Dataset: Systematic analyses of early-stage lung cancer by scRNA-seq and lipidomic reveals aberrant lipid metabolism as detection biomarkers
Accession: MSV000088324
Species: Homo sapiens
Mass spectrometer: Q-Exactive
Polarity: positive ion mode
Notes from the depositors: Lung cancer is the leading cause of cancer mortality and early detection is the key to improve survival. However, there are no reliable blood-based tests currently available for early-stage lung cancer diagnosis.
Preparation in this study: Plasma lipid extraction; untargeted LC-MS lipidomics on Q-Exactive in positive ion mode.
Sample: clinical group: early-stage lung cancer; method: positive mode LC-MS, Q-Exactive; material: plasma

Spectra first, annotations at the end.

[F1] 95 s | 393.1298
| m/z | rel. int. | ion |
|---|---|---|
| 95.0246 | 11 | C4H3N2O+ |
| 105.0705 | 18 | C8H9+ |
| 113.0350 | 100 | C4H5N2O2+ |
| 149.0236 | 3 |  |
| 217.0975 | 4 |  |
[F2] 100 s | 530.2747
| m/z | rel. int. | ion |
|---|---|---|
| 74.0608 | 13 | C3H8NO+ |
| 101.0603 | 8 | C5H9O2+ |
| 116.0710 | 44 | C5H10NO2+ |
| 151.0755 | 17 | C9H11O2+ |
| 165.0913 | 9 | C10H13O2+ |
| 189.0913 | 16 | C12H13O2+ |
| 216.1232 | 100 | C10H18NO4+ |
| 217.1267 | 8 |  |
| 370.2014 | 8 | C22H28NO4+ |
| 530.2758 | 85 | C29H40NO8+ (precursor) |
[F3] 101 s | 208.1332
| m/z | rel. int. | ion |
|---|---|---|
| 60.0816 | 16 | C3H10N+ |
| 84.9604 | 31 |  |
| 103.0548 | 21 | C8H7+ |
| 107.0497 | 19 | C7H7O+ |
| 120.0812 | 5 | C8H10N+ |
| 131.0495 | 41 | C9H7O+ |
| 146.1179 | 5 |  |
| 149.0235 | 15 |  |
| 149.0598 | 13 | C9H9O2+ |
| 208.1336 | 100 | C12H18NO2+ (precursor) |
[F4] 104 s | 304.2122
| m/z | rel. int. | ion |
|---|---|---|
| 60.0817 | 8 | C3H10N+ |
| 85.0292 | 75 | C4H5O2+ |
| 96.0815 | 8 | C6H10N+ |
| 113.0602 | 25 | C6H9O2+ |
| 140.1071 | 6 | C8H14NO+ |
| 145.0499 | 5 | C6H9O4+ |
| 156.1022 | 100 | C8H14NO2+ |
| 245.1655 | 4 |  |
| 263.1757 | 15 |  |
| 304.2124 | 47 | C15H30NO5+ (precursor) |
[F5] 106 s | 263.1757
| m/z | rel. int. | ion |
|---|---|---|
| 86.0971 | 9 | C5H12N+ |
| 96.0813 | 2 |  |
| 102.0918 | 3 | C5H12NO+ |
| 132.1385 | 60 | C7H18NO+ |
| 133.1422 | 2 |  |
| 219.1746 | 8 |  |
| 245.1649 | 2 |  |
| 263.1755 | 100 | C15H23N2O2+ (precursor) |
[F6] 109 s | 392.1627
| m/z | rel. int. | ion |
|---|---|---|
| 59.0613 | 46 |  |
| 71.0863 | 13 | C5H11+ |
| 88.1128 | 15 | C5H14N+ |
| 102.1284 | 21 | C6H16N+ |
| 118.1231 | 35 | C6H16NO+ |
| 149.0236 | 100 | C8H5O3+ |
| 150.0269 | 15 |  |
| 167.0347 | 11 | C8H7O4+ |
| 185.0368 | 23 | C9H10ClO2+ |
| 392.1633 | 32 | C21H27ClNO4+ (precursor) |
[F7] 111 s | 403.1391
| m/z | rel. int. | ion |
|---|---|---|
| 59.0607 | 25 |  |
| 88.1128 | 10 |  |
| 129.0186 | 7 | C5H5O4+ |
| 327.0865 | 7 | C18H15O6+ |
| 355.0816 | 6 | C19H15O7+ |
| 358.0681 | 6 |  |
| 373.0923 | 95 | C19H17O8+ |
| 374.0959 | 17 |  |
| 388.1157 | 16 | C20H20O8+• |
| 403.1394 | 100 | C21H23O8+ (precursor) |
[F8] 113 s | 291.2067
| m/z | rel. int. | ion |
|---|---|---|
| 84.0815 | 4 |  |
| 98.0972 | 3 |  |
| 100.0763 | 8 | C5H10NO+ |
| 124.1124 | 9 | C8H14N+ |
| 126.1281 | 90 | C8H16N+ |
| 127.1316 | 6 |  |
| 142.1229 | 100 | C8H16NO+ |
| 143.1263 | 6 |  |
| 170.1178 | 5 | C9H16NO2+ |
| 291.2071 | 74 | C17H27N2O2+ (precursor) |
[F9] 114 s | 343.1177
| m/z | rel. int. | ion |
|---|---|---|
| 59.0605 | 25 |  |
| 59.0638 | 3 |  |
| 88.1128 | 36 |  |
| 102.1284 | 6 |  |
| 285.0765 | 5 | C16H13O5+ |
| 303.1208 | 10 |  |
| 313.0711 | 71 | C17H13O6+ |
| 314.0746 | 10 |  |
| 328.0948 | 11 | C18H16O6+• |
| 343.1182 | 100 | C19H19O6+ (precursor) |
[F10] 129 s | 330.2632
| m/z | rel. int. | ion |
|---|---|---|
| 57.0706 | 6 | C4H9+ |
| 59.0612 | 9 |  |
| 85.0293 | 23 | C4H5O2+ |
| 91.9286 | 4 |  |
| 98.9849 | 3 |  |
| 99.0447 | 100 | C5H7O2+ |
| 159.0808 | 11 | C11H11O+ |
| 246.9447 | 7 |  |
| 257.0575 | 9 |  |
| 330.2651 | 39 | C18H36NO4+ (precursor) |
[F11] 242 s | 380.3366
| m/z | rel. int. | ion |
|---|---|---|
| 57.0708 | 7 | C4H9+ |
| 88.1125 | 13 |  |
| 89.0604 | 81 |  |
| 91.9329 | 8 |  |
| 95.0862 | 10 | C7H11+ |
| 102.1285 | 15 |  |
| 133.0864 | 30 |  |
| 177.1125 | 8 |  |
| 195.1232 | 100 | C8H19O5+ |
| 196.1268 | 7 |  |
[F12] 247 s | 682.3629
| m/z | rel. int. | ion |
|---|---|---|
| 59.0613 | 35 | C2H7N2+ |
| 83.0499 | 28 | C5H7O+ |
| 91.9307 | 33 |  |
| 102.1284 | 35 | C6H16N+ |
| 147.1167 | 26 | C11H15+ |
| 337.0241 | 70 |  |
| 525.1821 | 51 | C27H22FN8O3+ |
| 581.2443 | 71 | C31H30FN8O3+ |
| 637.3056 | 100 | C35H38FN8O3+ |
| 682.3638 | 99 | C37H45FN9O3+ (precursor) |

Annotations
F1 (393.1298): C18H21N2O8+; most likely C18H20N2O8 as [M+H]+. No structure assigned.
Structure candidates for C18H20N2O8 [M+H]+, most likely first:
- CC(c1ccccc1)n1cncc1C(=O)OC1OC(C(=O)O)C(O)C(O)C1O (in silico), p=0.14
- something else, p=0.86
F2 (530.2747): C29H40NO8+; most likely C29H40NO8 as [M]+. No structure assigned. Likely class: Isoquinolines and derivatives.
F3 (208.1332): The ion is C12H18NO2+.
F4 (304.2122): [M+H]+ of CAR 8:0;O, C15H29NO5 (rule-based lipid annotation).
F5 (263.1757): Ion formula probably C15H23N2O2+.
F6 (392.1627): C21H27ClNO4+; most likely C21H26ClNO4 as [M+H]+. No structure assigned. Likely class: Isoquinolines and derivatives.
Structure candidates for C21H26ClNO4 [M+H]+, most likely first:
- COc1cc(Cl)c(CC2c3cc(OC)c(OC)cc3CCN2C)cc1OC, p=0.15
- COc1cc2c(cc1OC)C(Cc1ccc(OC)c(OC)c1Cl)N(C)CC2 (in silico), p=0.04
- something else, p=0.81
F7 (403.1391): C21H23O8+; most likely C21H22O8 as [M+H]+. No structure assigned.
Structure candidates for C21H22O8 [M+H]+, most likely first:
- Nobiletin, COc1ccc(-c2cc(=O)c3c(OC)c(OC)c(OC)c(OC)c3o2)cc1OC, p=0.08
- 2-(2,6-dimethoxyphenyl)-5,6,7,8-tetramethoxychromen-4-one, COc1cccc(OC)c1-c1cc(=O)c2c(OC)c(OC)c(OC)c(OC)c2o1, p=0.05
- 6,7,8-trimethoxy-2-(2,3,4-trimethoxyphenyl)chromen-4-one, COc1ccc(-c2cc(=O)c3cc(OC)c(OC)c(OC)c3o2)c(OC)c1OC, p=0.03
- COc1ccc(OC)c(-c2cc(=O)c3c(OC)c(OC)c(OC)c(OC)c3o2)c1, p=0.03
- something else, p=0.81
F8 (291.2067): C17H27N2O2+; most likely C17H26N2O2 as [M+H]+. No structure assigned.
F9 (343.1177): C19H19O6+; most likely C19H18O6 as [M+H]+. No structure assigned.
F10 (330.2632): The ion is C18H36NO4+. Likely class: Fatty Acyls.
F11 (380.3366): The ion is C20H46NO5+. Likely class: Organooxygen compounds.
F12 (682.3629): Level 4: C37H44FN9O3 | [M+H]+.
